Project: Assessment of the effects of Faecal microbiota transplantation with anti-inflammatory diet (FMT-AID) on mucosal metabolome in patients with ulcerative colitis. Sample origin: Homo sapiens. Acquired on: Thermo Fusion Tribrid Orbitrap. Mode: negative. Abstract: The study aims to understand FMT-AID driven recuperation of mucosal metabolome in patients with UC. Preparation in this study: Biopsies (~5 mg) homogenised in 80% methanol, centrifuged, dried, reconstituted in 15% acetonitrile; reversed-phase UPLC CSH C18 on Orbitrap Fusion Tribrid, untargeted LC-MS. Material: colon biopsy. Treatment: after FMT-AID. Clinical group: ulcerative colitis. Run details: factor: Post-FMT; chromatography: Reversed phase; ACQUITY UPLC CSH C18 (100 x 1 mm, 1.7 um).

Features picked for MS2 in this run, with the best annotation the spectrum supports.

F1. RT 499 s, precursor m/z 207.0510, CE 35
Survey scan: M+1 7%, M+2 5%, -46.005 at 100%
56.9615, 8 | 59.0136, 51 C2H3O2- | 71.0135, 15 C3H3O2- | 73.0292, 100 C3H5O2- | 75.0085, 74 C2H3O3- | 79.9570, 9 | 89.0242, 12 C3H5O3- | 101.0241, 33 C4H5O3- | 118.9928, 22 | 135.0295, 76 C4H7O5- (loss of C3H4O2) | 161.0453, 54 C6H9O5- (loss of CH2O2)
What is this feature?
The ion is C7H11O7-.

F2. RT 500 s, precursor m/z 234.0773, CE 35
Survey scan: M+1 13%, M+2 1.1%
53.0715, 8 | 76.0310, 8 | 86.0244, 100 C3H4NO2- | 91.0550, 24 C7H7- | 101.9408, 22 | 149.9846, 9 | 165.0609, 8 | 190.0872, 85 C11H12NO2- (loss of CO2)
What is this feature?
Ion C12H12NO4-, likely [M-H]- of C12H13NO4; structure open. Likely class: Carboxylic acids and derivatives.
Structure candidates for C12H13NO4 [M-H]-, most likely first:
  2-(2-oxopropanoylamino)-3-phenylpropanoic acid, CC(=O)C(=O)NC(Cc1ccccc1)C(=O)O 0.29
  2-[[(2S)-oxirane-2-carbonyl]amino]-3-phenylpropanoic acid, O=C(O)C(Cc1ccccc1)NC(=O)C1CO1 0.05
  2-(2-carboxyethylideneamino)-3-phenylpropanoic acid, O=C(O)CC=NC(Cc1ccccc1)C(=O)O 0.04
  other 0.62

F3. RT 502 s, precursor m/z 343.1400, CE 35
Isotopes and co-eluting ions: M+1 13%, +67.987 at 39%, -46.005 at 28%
59.0136, 50 C2H3O2- | 71.0135, 60 C3H3O2- | 73.0292, 28 C3H5O2- | 85.0291, 30 C4H5O2- | 89.0242, 11 C3H5O3- | 100.8751, 9 | 101.0240, 79 C4H5O3- | 113.0244, 8 C5H5O3- | 116.9280, 10 | 133.0653, 9 C9H9O- | 157.1194, 10 | 163.0608, 100 C6H11O5- | 244.9586, 9 | 297.1339, 98 C15H21O6- (loss of CH2O2) | 327.4027, 9
What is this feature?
The ion is C16H23O8-.

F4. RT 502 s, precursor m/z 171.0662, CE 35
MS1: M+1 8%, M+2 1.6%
75.0085, 6 C2H3O3- (loss of C6H8O) | 79.9572, 9 | 86.0287, 6 | 102.9566, 10 | 127.0761, 100 C7H11O2- (loss of CO2) | 141.0982, 6 | 171.0658, 9 C8H11O4- (precursor)
What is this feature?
Ion C8H11O4-, likely [M-H]- of C8H12O4; structure open.

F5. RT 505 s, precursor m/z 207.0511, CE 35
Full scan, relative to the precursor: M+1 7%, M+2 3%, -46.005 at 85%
59.0136, 41 C2H3O2- | 61.9256, 9 | 71.0135, 12 C3H3O2- | 73.0292, 100 C3H5O2- | 75.0084, 60 C2H3O3- | 79.9570, 12 | 101.0240, 26 C4H5O3- | 107.0163, 7 | 135.0296, 57 C4H7O5- (loss of C3H4O2) | 143.0501, 12 | 161.0453, 59 C6H9O5- (loss of CH2O2) | 162.9825, 11
Annotation?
The ion is C7H11O7-.

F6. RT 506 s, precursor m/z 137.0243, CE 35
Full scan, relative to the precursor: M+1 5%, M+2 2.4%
65.0394, 4 C5H5- (loss of C2O3) | 93.0343, 100 C6H5O- (loss of CO2) | 137.0240, 13 C7H5O3- (precursor)
Annotation?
The ion is C7H5O3-.
Structure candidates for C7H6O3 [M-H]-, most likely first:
  Salicylic acid, O=C(O)c1ccccc1O 0.08
  4-Hydroxybenzoic acid, O=C(O)c1ccc(O)cc1 0.06
  7-oxabicyclo[4.1.0]hepta-2,4-diene-2-carboxylic acid, O=C(O)C1=CC=CC2OC12 0.06
  3-hydroxybenzoic acid, O=C(O)c1cccc(O)c1 0.04
  other 0.76

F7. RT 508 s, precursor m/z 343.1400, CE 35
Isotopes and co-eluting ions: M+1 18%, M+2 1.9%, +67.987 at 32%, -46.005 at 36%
57.0344, 7 C3H5O- | 59.0135, 57 C2H3O2- | 65.0544, 6 | 71.0136, 58 C3H3O2- | 73.0292, 29 C3H5O2- | 85.0293, 22 C4H5O2- | 97.0293, 9 C5H5O2- | 101.0240, 100 C4H5O3- | 109.9702, 6 | 113.0243, 16 C5H5O3- | 131.0349, 10 C5H7O4- | 151.8888, 7 | 163.0609, 94 C6H11O5- | 206.1778, 7 | 297.1341, 99 C15H21O6- (loss of CH2O2)
Identity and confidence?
The ion is C16H23O8-.

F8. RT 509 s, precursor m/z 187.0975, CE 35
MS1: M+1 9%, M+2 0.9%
97.0656, 15 C6H9O- (loss of C3H6O3) | 107.0499, 20 | 123.0812, 7 C8H11O- (loss of CH2O2 + H2O) | 125.0968, 100 C8H13O- (loss of CH2O3) | 187.0973, 47 C9H15O4- (precursor)
Best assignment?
Putatively Azelaic acid (C9H16O4, [M-H]-): O=C(O)CCCCCCCC(=O)O In shorthand, FA 9:1;O2.

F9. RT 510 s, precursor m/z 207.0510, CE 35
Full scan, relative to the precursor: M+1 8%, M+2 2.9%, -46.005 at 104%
59.0135, 56 C2H3O2- | 71.0135, 11 C3H3O2- | 73.0292, 100 C3H5O2- | 75.0085, 41 C2H3O3- | 79.9570, 11 | 101.0242, 24 C4H5O3- | 118.9929, 10 | 132.1720, 8 | 133.0998, 8 | 135.0297, 42 C4H7O5- (loss of C3H4O2) | 161.0450, 53 C6H9O5- (loss of CH2O2)
What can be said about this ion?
The ion is C7H11O7-.

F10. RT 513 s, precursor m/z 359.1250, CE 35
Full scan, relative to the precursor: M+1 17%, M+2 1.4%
59.0136, 6 C2H3O2- | 121.0529, 6 | 122.0608, 5 C7H8NO- | 124.0764, 21 C7H10NO- | 146.0608, 35 C9H8NO- | 148.0764, 15 C9H10NO- | 150.0921, 20 C9H12NO- | 215.1192, 13 C13H15N2O- | 241.0983, 7 C14H13N2O2- | 243.1136, 43 C14H15N2O2- | 243.1499, 7 C15H19N2O- | 271.1450, 14 C16H19N2O2- (loss of C2O4) | 287.1396, 11 C16H19N2O3- (loss of C2O3) | 315.1349, 100 C17H19N2O4- (loss of CO2) | 359.1243, 23 C18H19N2O6- (precursor)
What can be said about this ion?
Ion C18H19N2O6-, likely [M-H]- of C18H20N2O6; structure open. Likely class: Tetrapyrroles and derivatives.
Structure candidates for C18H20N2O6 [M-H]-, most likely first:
  CC1=C(CCC(=O)O)C(=Cc2[nH]c(C=O)c(C)c2CCC(=O)O)NC1=O (in silico) 0.12
  other 0.88

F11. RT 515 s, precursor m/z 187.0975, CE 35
62.9342, 5 | 79.9547, 4 | 79.9570, 26 | 97.0655, 6 C6H9O- (loss of C3H6O3) | 107.0499, 100 C7H7O- (loss of C2H8O3) | 125.0968, 31 C8H13O- (loss of CH2O3) | 143.1077, 16 C8H15O2- (loss of CO2) | 187.0975, 17 C9H15O4- (precursor)
Which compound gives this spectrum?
Ion C9H15O4-, likely [M-H]- of C9H16O4; structure open.
Structure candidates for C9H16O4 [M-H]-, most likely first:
  3,4-dimethylheptanedioic acid, CC(CCC(=O)O)C(C)CC(=O)O 0.09
  Azelaic acid, O=C(O)CCCCCCCC(=O)O 0.05
  other 0.86

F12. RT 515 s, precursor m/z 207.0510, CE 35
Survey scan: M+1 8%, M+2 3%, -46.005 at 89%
59.0136, 32 C2H3O2- | 73.0292, 100 C3H5O2- | 75.0085, 48 C2H3O3- | 79.9571, 19 | 89.0241, 8 C3H5O3- | 101.0242, 23 C4H5O3- | 135.0294, 55 C4H7O5- (loss of C3H4O2) | 161.0451, 58 C6H9O5- (loss of CH2O2)
Annotation?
The ion is C7H11O7-.

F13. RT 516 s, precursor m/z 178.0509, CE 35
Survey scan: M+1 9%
106.0659, 65 C7H8N- (loss of C2O3) | 134.0608, 100 C8H8NO- (loss of CO2)
Annotation?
Ion C9H8NO3-, likely [M-H]- of C9H9NO3; structure open.

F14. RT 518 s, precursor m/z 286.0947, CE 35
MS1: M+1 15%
91.0174, 47 C4HN3-• | 92.0251, 53 C4H2N3- | 119.0122, 33 | 135.0309, 12 C5H3N4O- | 151.9230, 54 | 167.9182, 32 | 215.0936, 62 C11H11N4O- (loss of C2HNO2) | 241.0732, 100 C12H9N4O2- (loss of CH3NO) | 258.0993, 77 C12H12N5O2- (loss of CO)
What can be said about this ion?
Level 4: C13H12N5O3-.

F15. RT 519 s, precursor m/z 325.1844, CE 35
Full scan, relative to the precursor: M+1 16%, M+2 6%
56.9167, 3 | 57.0244, 3 | 75.8906, 4 | 79.9570, 3 | 129.9701, 3 | 183.0119, 45 C8H7O3S- | 184.0196, 6 C8H8O3S-• | 197.0274, 4 C9H9O3S- | 279.8561, 5 | 325.1841, 100 C18H29O3S- (precursor)
Best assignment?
Ion C18H29O3S-, likely [M-H]- of C18H30O3S; structure open. Likely class: Benzene and substituted derivatives.
Structure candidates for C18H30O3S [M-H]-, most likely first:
  4-dodecan-3-ylbenzenesulfonic acid, CCCCCCCCCC(CC)c1ccc(S(=O)(=O)O)cc1 0.18
  4-dodecan-2-ylbenzenesulfonic acid, CCCCCCCCCCC(C)c1ccc(S(=O)(=O)O)cc1 0.10
  Dodecylbenzenesulfonic acid, CCCCCCCCCCCCc1ccc(S(=O)(=O)O)cc1 0.08
  4-dodecan-4-ylbenzenesulfonic acid, CCCCCCCCC(CCC)c1ccc(S(=O)(=O)O)cc1 0.03
  other 0.61

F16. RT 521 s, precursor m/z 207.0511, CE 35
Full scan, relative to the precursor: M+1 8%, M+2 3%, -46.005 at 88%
59.0135, 42 C2H3O2- | 71.0136, 26 C3H3O2- | 73.0292, 100 C3H5O2- | 75.0085, 42 C2H3O3- | 79.9571, 20 | 101.0242, 17 C4H5O3- | 107.9258, 9 | 135.0296, 55 C4H7O5- (loss of C3H4O2) | 161.0452, 42 C6H9O5- (loss of CH2O2)
Which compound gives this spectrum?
The ion is C7H11O7-.

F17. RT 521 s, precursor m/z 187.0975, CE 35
61.9755, 5 | 61.9880, 7 | 79.9571, 20 | 80.9648, 6 | 107.0499, 100 C7H7O- (loss of C2H8O3) | 115.1367, 6 | 125.0968, 19 C8H13O- (loss of CH2O3) | 128.9796, 6 | 143.1072, 9 C8H15O2- (loss of CO2) | 159.8936, 5 | 187.0972, 9 C9H15O4- (precursor)
Which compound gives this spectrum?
Ion C9H15O4-, likely [M-H]- of C9H16O4; structure open.
Structure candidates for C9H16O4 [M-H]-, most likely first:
  3,4-dimethylheptanedioic acid, CC(CCC(=O)O)C(C)CC(=O)O 0.09
  Azelaic acid, O=C(O)CCCCCCCC(=O)O 0.05
  other 0.86

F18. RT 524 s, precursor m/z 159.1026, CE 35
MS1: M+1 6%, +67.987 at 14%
59.0135, 100 C2H3O2- | 68.9955, 11 | 74.0114, 8 | 102.9885, 47 | 111.9405, 9 | 113.0971, 11 C7H13O- (loss of CH2O2) | 121.0293, 10 | 130.9834, 36 | 132.8484, 9 | 135.0898, 9 | 159.1021, 12 C8H15O3- (precursor)
What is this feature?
The ion is C8H15O3-.

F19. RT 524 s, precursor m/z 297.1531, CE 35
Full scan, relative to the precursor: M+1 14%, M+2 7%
73.9135, 5 | 78.0208, 5 | 79.9569, 8 | 96.9598, 9 | 167.1252, 5 | 183.0118, 60 C8H7O3S- | 184.0196, 10 C8H8O3S-• | 297.1526, 100 C16H25O3S- (precursor)
Best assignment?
Ion C16H25O3S-, likely [M-H]- of C16H26O3S; structure open.
Structure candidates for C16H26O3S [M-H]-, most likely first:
  4-decan-3-ylbenzenesulfonic acid, CCCCCCCC(CC)c1ccc(S(=O)(=O)O)cc1 0.18
  4-decan-2-ylbenzenesulfonic acid, CCCCCCCCC(C)c1ccc(S(=O)(=O)O)cc1 0.07
  4-decylbenzenesulfonic acid, CCCCCCCCCCc1ccc(S(=O)(=O)O)cc1 0.05
  4-decan-5-ylbenzenesulfonic acid, CCCCCC(CCCC)c1ccc(S(=O)(=O)O)cc1 0.04
  C10-LAS, CCCCCCC(CCC)c1ccc(S(=O)(=O)O)cc1 0.04
  other 0.62

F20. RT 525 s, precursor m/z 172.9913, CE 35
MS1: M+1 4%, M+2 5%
66.9098, 5 | 73.0775, 5 | 79.9571, 12 | 93.0343, 100 C6H5O- (loss of SO3) | 168.1104, 4 | 172.9912, 17 C6H5O4S- (precursor)
Best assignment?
Ion C6H5O4S-, likely [M-H]- of C6H6O4S; structure open.
Structure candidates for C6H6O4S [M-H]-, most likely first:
  O-phenolsulfonic acid, O=S(=O)(O)c1ccccc1O 0.14
  Phenylsulfate, O=S(=O)(O)Oc1ccccc1 0.10
  Phenolsulfonic acid, O=S(=O)(O)c1ccc(O)cc1 0.08
  m-Phenolsulfonic acid, O=S(=O)(O)c1cccc(O)c1 0.08
  other 0.60

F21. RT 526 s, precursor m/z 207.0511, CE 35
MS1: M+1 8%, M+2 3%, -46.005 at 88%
59.0136, 30 C2H3O2- | 73.0292, 100 C3H5O2- | 75.0084, 41 C2H3O3- | 79.9571, 15 | 85.0293, 7 C4H5O2- | 101.0240, 15 C4H5O3- | 135.0296, 36 C4H7O5- (loss of C3H4O2) | 143.0498, 15 | 143.8272, 7 | 147.0555, 9 | 161.0454, 27 C6H9O5- (loss of CH2O2)
Annotation?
The ion is C7H11O7-. Likely class: Organooxygen compounds.

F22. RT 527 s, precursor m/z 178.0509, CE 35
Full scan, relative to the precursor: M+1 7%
51.9131, 4 | 84.9903, 4 | 106.0659, 64 C7H8N- (loss of C2O3) | 110.0173, 5 | 127.1270, 4 | 134.0608, 100 C8H8NO- (loss of CO2)
Annotation?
Ion C9H8NO3-, likely [M-H]- of C9H9NO3; structure open.

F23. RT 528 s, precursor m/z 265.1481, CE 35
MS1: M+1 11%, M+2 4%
61.9880, 14 | 79.9570, 22 | 96.9598, 100 HO4S- | 101.0997, 4 | 108.9565, 4 | 265.1479, 47 C12H25O4S- (precursor)
Best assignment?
The ion is C12H25O4S-.

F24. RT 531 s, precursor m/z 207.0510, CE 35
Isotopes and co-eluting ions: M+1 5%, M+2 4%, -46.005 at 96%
53.9096, 8 | 59.0135, 48 C2H3O2- | 71.0136, 13 C3H3O2- | 73.0292, 100 C3H5O2- | 75.0085, 46 C2H3O3- | 75.9969, 8 | 79.9570, 20 | 101.0241, 19 C4H5O3- | 135.0295, 39 C4H7O5- (loss of C3H4O2) | 136.9073, 8 | 143.0499, 19 | 161.0450, 60 C6H9O5- (loss of CH2O2)
Best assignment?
The ion is C7H11O7-. Likely class: Organooxygen compounds.

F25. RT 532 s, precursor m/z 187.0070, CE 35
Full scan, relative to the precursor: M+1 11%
57.9720, 4 | 78.0144, 4 | 79.9571, 23 | 107.0499, 100 C7H7O- (loss of SO3) | 125.0971, 14 | 143.1074, 5 | 187.0069, 25 C7H7O4S- (precursor)
Identity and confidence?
Ion C7H7O4S-, likely [M-H]- of C7H8O4S; structure open.
Structure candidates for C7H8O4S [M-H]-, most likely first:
  p-Cresol sulfate, Cc1ccc(OS(=O)(=O)O)cc1 0.08
  o-cresol sulfate, Cc1ccccc1OS(=O)(=O)O 0.08
  1-methyl-4-oxocyclohexa-2,5-diene-1-sulfonic acid, CC1(S(=O)(=O)O)C=CC(=O)C=C1 0.06
  3-prop-2-enylfuran-2-sulfonic acid, C=CCc1ccoc1S(=O)(=O)O 0.05
  4-methyl-5-oxocyclohexa-1,3-diene-1-sulfonic acid, CC1=CC=C(S(=O)(=O)O)CC1=O 0.05
  other 0.68
